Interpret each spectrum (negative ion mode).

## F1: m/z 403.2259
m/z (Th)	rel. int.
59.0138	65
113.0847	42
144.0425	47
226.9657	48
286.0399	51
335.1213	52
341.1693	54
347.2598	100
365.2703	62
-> Unassigned. Collision energy 27.5.

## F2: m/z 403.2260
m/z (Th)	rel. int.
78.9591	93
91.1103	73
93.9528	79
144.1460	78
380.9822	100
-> No confident match or formula. Collision energy 27.5.

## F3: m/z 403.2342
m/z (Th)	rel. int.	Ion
87.0087	100	C3H3O3-
241.1814	14	C14H25O3- (loss of C6H10O5)
329.2326	2
403.2338	27	C20H35O8- precursor
-> The ion is C20H35O8-. Estimated probability 0.93. Collision energy 27.5.

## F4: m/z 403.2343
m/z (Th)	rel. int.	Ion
59.0138	2
61.9884	2
71.0138	29	C3H3O2-
72.9931	12	C2HO3-
115.0037	16	C4H3O4-
269.2114	15	C16H29O3- (loss of C4H6O5)
287.2233	100	C16H31O4- (loss of C4H4O4)
359.2252	2
385.2229	3
403.2343	46	C20H35O8- precursor
-> Likely formula C20H36O8 ([M-H]-, ion C20H35O8-). Estimated probability 0.98. Collision energy 27.5.

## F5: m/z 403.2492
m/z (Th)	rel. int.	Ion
231.1755	1
245.1917	4	C17H25O- (loss of C7H10O4)
311.2383	3	C22H31O- (loss of C2H4O4)
313.2542	34	C22H33O- (loss of C2H2O4)
323.2388	2	C23H31O- (loss of CH4O4)
341.2486	36	C23H33O2- (loss of CH2O3)
359.2612	2
367.2268	1
385.2386	29	C24H33O4- (loss of H2O)
403.2493	100	C24H35O5- precursor
-> Likely formula C24H36O5 ([M-H]-, ion C24H35O5-). Estimated probability 0.99. Collision energy 27.5.
Candidates for C24H36O5 [M-H]-, with the chance of each: CC(CCC(=O)O)C1CC(=O)C2=C3CCC4CC(O)CCC4(C)C3CC(O)C21C: 0.31; 3alpha,11-Dihydroxy-12-oxo-5beta-chol-9(11)-en-24-oic Acid, CC(CCC(=O)O)C1CCC2C3CCC4CC(O)CCC4(C)C3=C(O)C(=O)C12C: 0.12; 7alpha,12alpha-dihydroxy-3-oxochol-4-en-24-oate, CC(CCC(=O)O)C1CCC2C3C(O)CC4=CC(=O)CCC4(C)C3CC(O)C12C: 0.08; CC1CCCC2(C)C1CCC1(C)C3CC(C4=CC(=O)OC4O)OC(O)C3CCC21 (in silico): 0.03; none of these: 0.46

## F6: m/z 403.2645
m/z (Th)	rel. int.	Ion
107.0501	1	C7H7O-
163.1129	1	C11H15O-
177.1285	2	C12H17O-
199.8619	1
225.1292	1	C16H17O- (loss of C12H18O)
227.1440	1	C16H19O- (loss of C12H16O)
242.2377	1
295.2072	1	C21H27O- (loss of C7H8O)
297.2713	1
403.2645	100	C28H35O2- precursor
-> Likely formula C28H36O2 ([M-H]-, ion C28H35O2-). Estimated probability 0.94. Collision energy 27.5.

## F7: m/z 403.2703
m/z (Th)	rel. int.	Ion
59.0139	3
91.0399	11	C3H7O3-
99.0813	6	C6H11O-
127.1129	5	C8H15O-
139.1131	15	C9H15O-
171.1026	44	C9H15O3-
183.1390	3
211.1340	23	C12H19O3- (loss of C9H20O4)
229.1444	16	C12H21O4- (loss of C9H18O3)
311.2227	10	C18H31O4- (loss of C3H8O3)
329.2337	100	C18H33O5- (loss of C3H6O2)
-> The ion is C21H39O7-. Estimated probability 1.00. Collision energy 27.5.

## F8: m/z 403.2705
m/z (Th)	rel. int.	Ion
55.0188	12	C3H3O-
71.0138	2
75.0087	12	C2H3O3-
99.0086	8	C4H3O3-
129.0194	16	C5H5O4-
147.0299	17	C5H7O5-
255.2331	100	C16H31O2- (loss of C5H8O5)
403.2684	36	C21H39O7- precursor
-> The ion is C21H39O7-. Likely class: Fatty Acyls. Estimated probability 1.00. Collision energy 27.5.

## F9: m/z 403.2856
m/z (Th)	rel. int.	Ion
72.9930	2
97.0657	5	C6H9O-
125.0608	71	C7H9O2-
143.0713	84	C7H11O3-
277.2174	100	C18H29O2- (loss of C7H10O2)
403.2850	21	C25H39O4- precursor
-> The ion is C25H39O4-. Estimated probability 1.00. Collision energy 27.5.

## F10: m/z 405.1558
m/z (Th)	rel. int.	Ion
68.9983	6	C3HO2-
108.0216	8	C6H4O2-•
150.0320	17	C8H6O3-•
161.0244	8	C9H5O3-
163.0401	15	C9H7O3-
175.0764	21	C11H11O2-
177.0556	72	C10H9O3-
178.0270	28	C9H6O4-•
178.0630	7
193.0506	61	C10H9O4-
194.0582	7	C10H10O4-•
196.0743	9	C10H12O4-•
329.1397	51	C19H21O5- (loss of C2H4O3)
405.1564	100	C21H25O8- precursor
-> Likely formula C21H26O8 ([M-H]-, ion C21H25O8-). Estimated probability 0.94. Collision energy 27.5.
Candidates for C21H26O8 [M-H]-, with the chance of each: COc1cc(C(=O)C(CO)Oc2c(OC)cc(CCCO)cc2OC)ccc1O (in silico): 0.17; none of these: 0.83

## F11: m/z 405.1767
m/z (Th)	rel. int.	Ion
59.0138	100	C2H3O2-
71.0137	12	C3H3O2-
72.9931	2
85.0295	2
89.0243	14	C3H5O3-
101.0246	7	C4H5O3-
113.0245	8	C5H5O3-
119.0348	5	C4H7O4-
121.1022	7	C9H13-
165.0557	5	C9H9O3-
179.0564	3
183.1033	2
345.1550	19	C16H25O8- (loss of C2H4O2)
405.1769	10	C18H29O10- precursor
-> The ion is C18H29O10-. Estimated probability 1.00. Collision energy 27.5.

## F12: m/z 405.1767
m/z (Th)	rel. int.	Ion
59.0138	100	C2H3O2-
71.0137	12	C3H3O2-
72.9931	2
85.0295	2
89.0243	14	C3H5O3-
101.0246	7	C4H5O3-
113.0245	8	C5H5O3-
119.0348	5	C4H7O4-
121.1022	7	C9H13-
165.0557	5	C9H9O3-
179.0564	3
183.1033	2
345.1550	19	C16H25O8- (loss of C2H4O2)
405.1769	10	C18H29O10- precursor
-> The ion is C18H29O10-. Estimated probability 1.00. Collision energy 27.5.

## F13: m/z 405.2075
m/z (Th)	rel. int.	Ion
100.0014	1
144.0578	1
229.0507	4	C13H9O4- (loss of C13H20)
231.0668	1	C13H11O4- (loss of C13H18)
243.0661	6	C14H11O4- (loss of C12H18)
285.1147	2	C17H17O4- (loss of C9H12)
301.1431	5
320.1055	1
335.1292	21	C21H19O4- (loss of C5H10)
337.1430	1
347.1290	15	C22H19O4- (loss of C4H10)
361.1445	1	C23H21O4- (loss of C3H8)
387.2000	1
405.2076	100	C26H29O4- precursor
-> Likely formula C26H30O4 ([M-H]-, ion C26H29O4-). Estimated probability 0.99. Collision energy 27.5.
Candidates for C26H30O4 [M-H]-, with the chance of each: 2',6'-Dihydroxy-3'-(1-p-menthen-3-yl)-4'-methoxychalcone, COc1cc(O)c(C(=O)C=Cc2ccccc2)c(O)c1C1C=C(C)CCC1C(C)C: 0.08; COc1c(CC=C(C)C)c(O)c(CC=C(C)C)c(O)c1C(=O)C=Cc1ccccc1 (in silico): 0.04; COc1cc2c(c(O)c1C1C=C(C)CCC1C(C)C)C(=O)CC(c1ccccc1)O2: 0.04; none of these: 0.84

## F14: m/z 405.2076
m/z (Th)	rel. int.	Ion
138.0322	15	C7H6O3-•
139.0042	2
155.9538	2
165.0198	2
166.0271	79	C8H6O4-•
269.0825	5	C16H13O4- (loss of C10H16)
317.1170	6
321.1129	3	C20H17O4- (loss of C6H12)
405.2072	100	C26H29O4- precursor
-> Formula C26H30O4 ([M-H]-), rings plus double bonds: 12. No structure assigned. Collision energy 27.5.

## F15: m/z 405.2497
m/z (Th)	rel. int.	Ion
55.0190	1
59.0138	8	C2H3O2-
71.0137	6	C3H3O2-
73.0294	2	C3H5O2-
83.0138	1	C4H3O2-
85.0295	3	C4H5O2-
87.0086	1
89.0244	3	C3H5O3-
96.9606	1
101.0242	7	C4H5O3-
113.0244	3	C5H5O3-
243.1967	30	C14H27O3- (loss of C6H10O5)
387.2385	2	C20H35O7- (loss of H2O)
405.2500	100	C20H37O8- precursor
-> Likely formula C20H38O8 ([M-H]-, ion C20H37O8-). Estimated probability 0.99. Collision energy 27.5.
Candidates for C20H38O8 [M-H]-, with the chance of each: O=C(O)CCCCCCCCCCCCCOC1OC(CO)C(O)C(O)C1O (in silico): 0.15; none of these: 0.85

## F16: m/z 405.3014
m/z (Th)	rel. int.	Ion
99.0814	10	C6H11O-
127.0766	19	C7H11O2-
145.0870	75	C7H13O3-
277.2175	100	C18H29O2- (loss of C7H12O2)
405.2998	19	C25H41O4- precursor
-> Likely formula C25H42O4 ([M-H]-, ion C25H41O4-). Likely class: Fatty Acyls. Estimated probability 1.00. Collision energy 27.5.
Candidates for C25H42O4 [M-H]-, with the chance of each: 5-[(9Z,12Z,15Z)-octadeca-9,12,15-trienoyl]oxyheptanoic acid, CCC=CCC=CCC=CCCCCCCCC(=O)OC(CC)CCCC(=O)O: 0.09; CCC=CCC=CCC=CCCCCCCCC(=O)OC(CCCCC)C(=O)O (in silico): 0.08; CCC=CCC=CCC=CCCCCCCCC(=O)OCCCCCCC(=O)O (in silico): 0.04; none of these: 0.79

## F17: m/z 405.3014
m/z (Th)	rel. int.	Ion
72.9930	2
97.0658	4
125.0608	67	C7H9O2-
143.0714	72	C7H11O3-
279.2332	100	C18H31O2- (loss of C7H10O2)
405.3023	17	C25H41O4- precursor
-> The ion is C25H41O4-. Estimated probability 0.99. Collision energy 27.5.

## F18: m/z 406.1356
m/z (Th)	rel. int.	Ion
101.0243	10	C4H5O3-
102.0561	28	C4H8NO2-
128.0354	81	C5H6NO3-
145.0622	2
146.0460	100	C5H8NO4-
200.0570	9	C8H10NO5-
218.0673	12	C8H12NO6- (loss of C8H12O5)
388.1283	6
406.1358	10	C16H24NO11- precursor
-> Best ion formula, uncertain: C16H24NO11-. Estimated probability 0.83. Collision energy 27.5.

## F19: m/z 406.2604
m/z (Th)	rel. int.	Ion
59.0137	1
74.0244	1
84.0454	2
100.0766	7	C5H10NO-
102.0560	55	C4H8NO2-
128.0353	56	C5H6NO3-
146.0457	10	C5H8NO4-
277.2169	30	C18H29O2- (loss of C5H7NO3)
362.2691	5	C22H36NO3- (loss of CO2)
388.2492	5	C23H34NO4- (loss of H2O)
406.2599	100	C23H36NO5- precursor
-> The ion is C23H36NO5-. Likely class: Carboxylic acids and derivatives. Estimated probability 1.00. Collision energy 27.5.

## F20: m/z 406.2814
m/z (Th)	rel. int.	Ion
61.9883	94
72.9930	24	C2HO3-
75.0087	28	C2H3O3-
128.8465	3
212.1852	2
343.2859	100
-> Formula only (level 4): ion C20H40NO7-; adduct uncertain. Collision energy 27.5.

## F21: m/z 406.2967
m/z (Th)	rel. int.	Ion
121.0295	2
123.0451	2
149.0482	5
150.0561	19	C8H8NO2-
254.2492	3
388.2863	100	C24H38NO3- (loss of H2O)
406.2968	11	C24H40NO4- precursor
-> Likely formula C24H41NO4 ([M-H]-, ion C24H40NO4-). Likely class: Phenols. Estimated probability 1.00. Collision energy 27.5.
Candidates for C24H41NO4 [M-H]-, with the chance of each: CCCCCCCCCCCCCCCC(=O)NCC(O)c1ccc(O)c(O)c1 (in silico): 0.21; none of these: 0.79

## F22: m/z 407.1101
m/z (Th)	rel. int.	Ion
59.0139	22	C2H3O2-
75.0086	11	C2H3O3-
185.1181	11
209.1188	13
244.0483	21	C12H8N2O4-•
244.0982	12	C14H14NO3- (loss of C4H5NO6)
259.0725	38	C13H11N2O4- (loss of C5H8O5)
271.0723	24	C14H11N2O4- (loss of C4H8O5)
287.1040	63	C15H15N2O4- (loss of C3H4O5)
291.1015	15
313.0833	73	C16H13N2O5- (loss of C2H6O4)
331.0932	23	C16H15N2O6- (loss of C2H4O3)
375.0826	14	C17H15N2O8- (loss of CH4O)
407.1102	100	C18H19N2O9- precursor
-> Likely formula C18H20N2O9 ([M-H]-, ion C18H19N2O9-). Estimated probability 0.91. Collision energy 27.5.

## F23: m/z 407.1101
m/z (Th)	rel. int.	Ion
59.0139	22	C2H3O2-
75.0086	11	C2H3O3-
185.1181	11
209.1188	13
244.0483	21	C12H8N2O4-•
244.0982	12	C14H14NO3- (loss of C4H5NO6)
259.0725	38	C13H11N2O4- (loss of C5H8O5)
271.0723	24	C14H11N2O4- (loss of C4H8O5)
287.1040	63	C15H15N2O4- (loss of C3H4O5)
291.1015	15
313.0833	73	C16H13N2O5- (loss of C2H6O4)
331.0932	23	C16H15N2O6- (loss of C2H4O3)
375.0826	14	C17H15N2O8- (loss of CH4O)
407.1102	100	C18H19N2O9- precursor
-> Likely formula C18H20N2O9 ([M-H]-, ion C18H19N2O9-). Estimated probability 0.91. Collision energy 27.5.

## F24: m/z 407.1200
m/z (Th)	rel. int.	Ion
59.0138	60	C2H3O2-
71.0138	25	C3H3O2-
73.0297	2
85.0296	7	C4H5O2-
89.0244	41	C3H5O3-
101.0245	21	C4H5O3-
111.0087	89	C5H3O3-
113.0246	15	C5H5O3-
119.0349	16	C4H7O4-
295.1037	100	C11H19O9- (loss of C5H4O3)
347.1709	8
378.3806	2
407.1195	12	C16H23O12- precursor
-> The ion is C16H23O12-. Estimated probability 0.90. Collision energy 27.5.

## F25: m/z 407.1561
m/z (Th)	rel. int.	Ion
59.0138	10	C2H3O2-
71.0138	26	C3H3O2-
73.0294	9	C3H5O2-
85.0295	12	C4H5O2-
101.0245	26	C4H5O3-
151.0399	12	C8H7O3-
159.0298	8	C6H7O5-
161.0453	7	C6H9O5-
165.0559	10	C9H9O3-
191.0561	39	C7H11O6-
263.0871	9
263.1135	100	C11H19O7- (loss of C6H8O4)
371.0680	7
407.1508	24
-> Best ion formula, uncertain: C17H27O11-. Estimated probability 0.81. Collision energy 27.5.

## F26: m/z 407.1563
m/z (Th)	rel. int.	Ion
57.0345	12	C3H5O-
59.0138	100	C2H3O2-
71.0138	23	C3H3O2-
73.0295	11	C3H5O2-
85.0294	12	C4H5O2-
89.0244	5	C3H5O3-
99.0453	18	C5H7O2-
101.0245	22	C4H5O3-
113.0245	14	C5H5O3-
151.0401	8	C8H7O3-
161.0455	20	C6H9O5-
165.0565	8	C9H9O3-
249.0983	42	C10H17O7- (loss of C7H10O4)
407.1558	16	C17H27O11- precursor
-> The ion is C17H27O11-. Estimated probability 1.00. Collision energy 27.5.

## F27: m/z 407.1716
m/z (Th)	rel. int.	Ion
59.0138	4
89.0244	2
96.9601	3
117.0346	9	C8H5O-
119.0502	4
145.0295	100	C9H5O2-
163.0400	5	C9H7O3-
407.1713	55	C21H27O8- precursor
-> Likely formula C21H28O8 ([M-H]-, ion C21H27O8-). Estimated probability 0.99. Collision energy 27.5.

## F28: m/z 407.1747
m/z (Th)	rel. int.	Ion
78.9589	9
79.9573	13
85.0295	2
96.9600	77	HO4S-
171.1025	7	C9H15O3-
211.1335	9	C12H19O3- (loss of C6H12O5S)
229.1449	14	C12H21O4- (loss of C6H10O4S)
235.0647	3
327.2175	15	C18H31O5- (loss of SO3)
407.1751	100	C18H31O8S- precursor
-> Likely formula C18H32O8S ([M-H]-, ion C18H31O8S-). Estimated probability 0.98. Collision energy 27.5.

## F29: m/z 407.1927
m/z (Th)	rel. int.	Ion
59.0138	100	C2H3O2-
71.0138	24	C3H3O2-
73.0294	4	C3H5O2-
85.0296	4	C4H5O2-
89.0244	34	C3H5O3-
101.0248	18	C4H5O3-
113.0242	14	C5H5O3-
119.0351	5
148.8237	2
161.0460	9	C6H9O5-
179.0556	4
347.1711	74	C16H27O8- (loss of C2H4O2)
391.0483	2
407.1926	11	C18H31O10- precursor
-> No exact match. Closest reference: 2-(hydroxymethyl)-6-[[(1R,4S)-2,2,4-trimethyl-3-oxabicyclo[2.2.2]octan-5-yl]oxy]oxane-3,4,5-triol, CC1(C)OC2(C)CCC1CC2OC1OC(CO)C(O)C(O)C1O ([M+CH3COO]- 391.1974), shifted by +15.9949 (+O). (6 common, 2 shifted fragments) Formula C16H28O8, [M+CH3COO]-. Suggests an extra oxygen (hydroxylated or oxidized form). The scaffold is a hypothesis. Collision energy 27.5.

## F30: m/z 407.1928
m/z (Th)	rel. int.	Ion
59.0139	4
71.0138	2
75.0087	100	C2H3O3-
245.1762	4
-> The ion is C18H31O10-. Estimated probability 0.97. Collision energy 27.5.

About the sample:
Study organism: Coptis chinensis
Acquired on: Q Exactive
Study: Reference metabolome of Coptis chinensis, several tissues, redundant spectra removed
